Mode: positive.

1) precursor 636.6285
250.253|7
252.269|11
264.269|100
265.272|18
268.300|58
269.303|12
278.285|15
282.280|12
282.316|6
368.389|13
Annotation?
ceramide; Cer 18:1;O2/23:0; C41H81NO3; [M+H]+. tR 416 s.
Annotated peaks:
  m/z 250.253 C17H32N+
  m/z 252.269 C17H34N+
  m/z 264.269 C18H34N+
  m/z 268.300 C18H38N+
  m/z 278.285 C19H36N+
  m/z 282.280 C18H36NO+
  m/z 282.316 C19H40N+
  m/z 368.389 C24H50NO+

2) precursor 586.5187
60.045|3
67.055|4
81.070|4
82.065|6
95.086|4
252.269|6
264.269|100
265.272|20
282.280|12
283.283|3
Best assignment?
Likely formula C38H67NO3 ([M+H]+, ion C38H68NO3+). tR 404 s.
Annotated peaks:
  m/z 82.065 C5H8N+
  m/z 95.086 C7H11+
  m/z 252.269 C17H34N+
  m/z 264.269 C18H34N+
  m/z 282.280 C18H36NO+

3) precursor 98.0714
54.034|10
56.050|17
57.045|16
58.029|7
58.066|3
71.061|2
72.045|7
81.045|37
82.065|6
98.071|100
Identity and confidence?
Composition C4H8N3+; not identified further. tR 415 s.
Annotated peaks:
  m/z 54.034 C3H4N+ loss of CH4N2
  m/z 56.050 C3H6N+ loss of CH2N2
  m/z 57.045 C2H5N2+ loss of C2H3N
  m/z 58.066 C3H8N+ loss of CN2
  m/z 71.061 C3H7N2+ loss of HCN
  m/z 81.045 C4H5N2+ loss of NH3
  m/z 98.071 C4H8N3+ precursor

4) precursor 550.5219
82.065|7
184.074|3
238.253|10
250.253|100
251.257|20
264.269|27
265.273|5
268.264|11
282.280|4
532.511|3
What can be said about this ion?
Likely formula C35H67NO3 ([M+H]+, ion C35H68NO3+). tR 430 s.
Annotated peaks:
  m/z 82.065 C5H8N+
  m/z 238.253 C16H32N+
  m/z 250.253 C17H32N+
  m/z 264.269 C18H34N+
  m/z 268.264 C17H34NO+

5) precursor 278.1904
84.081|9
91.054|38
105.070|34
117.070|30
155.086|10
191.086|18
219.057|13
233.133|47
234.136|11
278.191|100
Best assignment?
Composition C20H24N+; not identified further. tR 421 s.
Annotated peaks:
  m/z 84.081 C5H10N+
  m/z 91.054 C7H7+
  m/z 105.070 C8H9+
  m/z 117.070 C9H9+
  m/z 155.086 C12H11+
  m/z 191.086 C15H11+ loss of C5H13N
  m/z 233.133 C18H17+ loss of C2H7N
  m/z 278.191 C20H24N+ precursor

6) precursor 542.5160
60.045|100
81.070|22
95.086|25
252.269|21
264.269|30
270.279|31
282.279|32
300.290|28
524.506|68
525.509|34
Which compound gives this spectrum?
Likely formula C33H67NO4 ([M+H]+, ion C33H68NO4+). tR 403 s.
Annotated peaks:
  m/z 60.045 C2H6NO+
  m/z 81.070 C6H9+
  m/z 95.086 C7H11+
  m/z 252.269 C17H34N+
  m/z 264.269 C18H34N+
  m/z 270.279 C17H36NO+
  m/z 282.279 C18H36NO+
  m/z 300.290 C18H38NO2+
  m/z 524.506 C33H66NO3+ loss of H2O

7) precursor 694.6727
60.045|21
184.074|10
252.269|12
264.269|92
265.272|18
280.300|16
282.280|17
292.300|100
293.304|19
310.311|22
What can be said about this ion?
Likely formula C44H87NO4 ([M+H]+, ion C44H88NO4+). Class: Sphingolipids. tR 444 s.
Annotated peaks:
  m/z 60.045 C2H6NO+
  m/z 252.269 C17H34N+
  m/z 264.269 C18H34N+
  m/z 280.300 C19H38N+
  m/z 282.280 C18H36NO+
  m/z 292.300 C20H38N+
  m/z 310.311 C20H40NO+

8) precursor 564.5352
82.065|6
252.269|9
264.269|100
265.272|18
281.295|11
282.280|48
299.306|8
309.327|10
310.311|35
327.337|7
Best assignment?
Fragments are those of a ceramide. Mass fits Cer 18:1;O2/18:1, C36H69NO3, as [M+H]+. tR 449 s.
Annotated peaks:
  m/z 82.065 C5H8N+
  m/z 252.269 C17H34N+
  m/z 264.269 C18H34N+
  m/z 282.280 C18H36NO+
  m/z 310.311 C20H40NO+

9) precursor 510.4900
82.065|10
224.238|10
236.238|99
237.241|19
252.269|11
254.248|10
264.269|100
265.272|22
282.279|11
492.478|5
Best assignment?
Cer 32:1;O2, C32H63NO3, [M+H]+; ceramide by its class-specific fragments. tR 410 s.
Annotated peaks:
  m/z 82.065 C5H8N+
  m/z 224.238 C15H30N+
  m/z 236.238 C16H30N+
  m/z 252.269 C17H34N+
  m/z 254.248 C16H32NO+
  m/z 264.269 C18H34N+
  m/z 282.279 C18H36NO+
  m/z 492.478 C32H62NO2+ loss of H2O

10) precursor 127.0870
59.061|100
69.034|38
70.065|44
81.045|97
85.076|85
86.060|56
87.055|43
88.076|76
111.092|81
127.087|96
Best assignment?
Composition C6H11N2O+; not identified further. tR 416 s.
Annotated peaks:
  m/z 59.061 C2H7N2+ loss of C4H4O
  m/z 69.034 C4H5O+ loss of C2H6N2
  m/z 70.065 C4H8N+ loss of C2H3NO
  m/z 81.045 C4H5N2+ loss of C2H6O
  m/z 85.076 C4H9N2+ loss of C2H2O
  m/z 86.060 C4H8NO+ loss of C2H3N
  m/z 87.055 C3H7N2O+ loss of C3H4
  m/z 88.076 C4H10NO+ loss of C2HN
  m/z 127.087 C6H11N2O+ precursor

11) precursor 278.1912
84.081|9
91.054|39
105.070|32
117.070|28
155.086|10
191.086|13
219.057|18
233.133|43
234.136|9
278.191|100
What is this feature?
Composition C20H24N+; not identified further. tR 441 s.
Annotated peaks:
  m/z 84.081 C5H10N+
  m/z 91.054 C7H7+
  m/z 105.070 C8H9+
  m/z 117.070 C9H9+
  m/z 155.086 C12H11+
  m/z 191.086 C15H11+ loss of C5H13N
  m/z 233.133 C18H17+ loss of C2H7N
  m/z 278.191 C20H24N+ precursor

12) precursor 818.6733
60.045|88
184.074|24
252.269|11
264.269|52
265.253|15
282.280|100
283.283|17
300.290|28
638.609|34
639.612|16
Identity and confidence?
Likely formula C46H91NO10 ([M+H]+, ion C46H92NO10+). tR 385 s.
Annotated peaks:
  m/z 60.045 C2H6NO+
  m/z 184.074 C9H12O4+•
  m/z 252.269 C17H34N+
  m/z 264.269 C18H34N+
  m/z 265.253 C18H33O+
  m/z 282.280 C18H36NO+
  m/z 300.290 C18H38NO2+
  m/z 638.609 C40H80NO4+

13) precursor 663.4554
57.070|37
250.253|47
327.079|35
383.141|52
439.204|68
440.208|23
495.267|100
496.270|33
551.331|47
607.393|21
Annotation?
Formula C42H63O4P, ion [M+H]+. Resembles Tris(2,4-di-tert-butylphenyl)phosphate (CC(C)(C)c1ccc(OP(=O)(Oc2ccc(C(C)(C)C)cc2C(C)(C)C)Oc2ccc(C(C)(C)C)cc2C(C)(C)C)c(C(C)(C)C)c1) but not peak for peak; possibly an isomer. tR 454 s.
Annotated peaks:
  m/z 327.079 C18H16O4P+
  m/z 383.141 C22H24O4P+
  m/z 439.204 C26H32O4P+
  m/z 495.267 C30H40O4P+
  m/z 551.331 C34H48O4P+
  m/z 607.393 C38H56O4P+ loss of C4H8

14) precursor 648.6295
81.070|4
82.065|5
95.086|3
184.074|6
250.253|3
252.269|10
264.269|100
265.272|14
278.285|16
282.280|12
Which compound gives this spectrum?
Level 3: Cer 18:1;O2/24:1 | C42H81NO3 | [M+H]+. tR 444 s.
Annotated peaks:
  m/z 82.065 C5H8N+
  m/z 252.269 C17H34N+
  m/z 264.269 C18H34N+
  m/z 278.285 C19H36N+
  m/z 282.280 C18H36NO+

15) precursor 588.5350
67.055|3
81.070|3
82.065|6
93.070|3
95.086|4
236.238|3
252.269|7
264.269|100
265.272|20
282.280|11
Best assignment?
Likely formula C38H69NO3 ([M+H]+, ion C38H70NO3+). tR 439 s.
Annotated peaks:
  m/z 82.065 C5H8N+
  m/z 252.269 C17H34N+
  m/z 264.269 C18H34N+
  m/z 282.280 C18H36NO+

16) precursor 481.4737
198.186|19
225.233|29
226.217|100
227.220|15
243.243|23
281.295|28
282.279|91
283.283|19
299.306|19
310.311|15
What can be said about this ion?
Likely formula C30H60N2O2 ([M+H]+, ion C30H61N2O2+). tR 409 s.
Ranked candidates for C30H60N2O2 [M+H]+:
  18% CCCCCCCCCCCCCCCC(=O)NCCNC(=O)CCCCCCCCCCC (in silico)
  82% something else
Annotated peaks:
  m/z 198.186 C12H24NO+
  m/z 225.233 C14H29N2+
  m/z 226.217 C14H28NO+
  m/z 243.243 C14H31N2O+
  m/z 281.295 C18H37N2+
  m/z 282.279 C18H36NO+
  m/z 299.306 C18H39N2O+
  m/z 310.311 C20H40NO+

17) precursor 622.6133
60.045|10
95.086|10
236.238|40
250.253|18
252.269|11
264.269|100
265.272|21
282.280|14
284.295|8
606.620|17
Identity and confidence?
Fragments are those of a ceramide. Mass fits Cer 40:1;O2, C40H79NO3, as [M+H]+. tR 441 s.
Annotated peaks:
  m/z 60.045 C2H6NO+
  m/z 95.086 C7H11+
  m/z 236.238 C16H30N+
  m/z 250.253 C17H32N+
  m/z 252.269 C17H34N+
  m/z 264.269 C18H34N+
  m/z 282.280 C18H36NO+
  m/z 284.295 C18H38NO+

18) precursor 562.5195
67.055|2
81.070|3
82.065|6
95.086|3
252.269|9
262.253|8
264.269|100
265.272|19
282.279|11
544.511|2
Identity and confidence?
Head-group and chain ions give ceramide: Cer 18:1;O2/18:2, C36H67NO3, [M+H]+. tR 415 s.
Annotated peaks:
  m/z 82.065 C5H8N+
  m/z 252.269 C17H34N+
  m/z 262.253 C18H32N+
  m/z 264.269 C18H34N+
  m/z 282.279 C18H36NO+

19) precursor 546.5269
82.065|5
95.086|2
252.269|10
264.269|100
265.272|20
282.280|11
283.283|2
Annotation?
ceramide; Cer 18:1;O2/18:1; C36H69NO3; [M+H-H2O]+. tR 453 s.
Annotated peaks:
  m/z 82.065 C5H8N+
  m/z 252.269 C17H34N+
  m/z 264.269 C18H34N+
  m/z 282.280 C18H36NO+

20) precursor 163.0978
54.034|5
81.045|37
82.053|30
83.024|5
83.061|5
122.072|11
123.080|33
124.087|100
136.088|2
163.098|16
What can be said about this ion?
Composition C8H11N4+; not identified further. tR 400 s.
Annotated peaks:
  m/z 54.034 C3H4N+
  m/z 81.045 C4H5N2+ loss of C4H6N2
  m/z 83.061 C4H7N2+ loss of C4H4N2
  m/z 122.072 C6H8N3+ loss of C2H3N
  m/z 123.080 C6H9N3+•
  m/z 124.087 C6H10N3+ loss of C2HN
  m/z 163.098 C8H11N4+ precursor

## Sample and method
Organism: Mus musculus
MS platform: Q-Exactive
Preparation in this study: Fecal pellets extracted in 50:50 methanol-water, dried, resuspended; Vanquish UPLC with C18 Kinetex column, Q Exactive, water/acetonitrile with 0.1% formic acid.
Sample metadata: material: feces
Title: assorted dataset
Keywords: hypoxia atherosclerosis sleep apnea
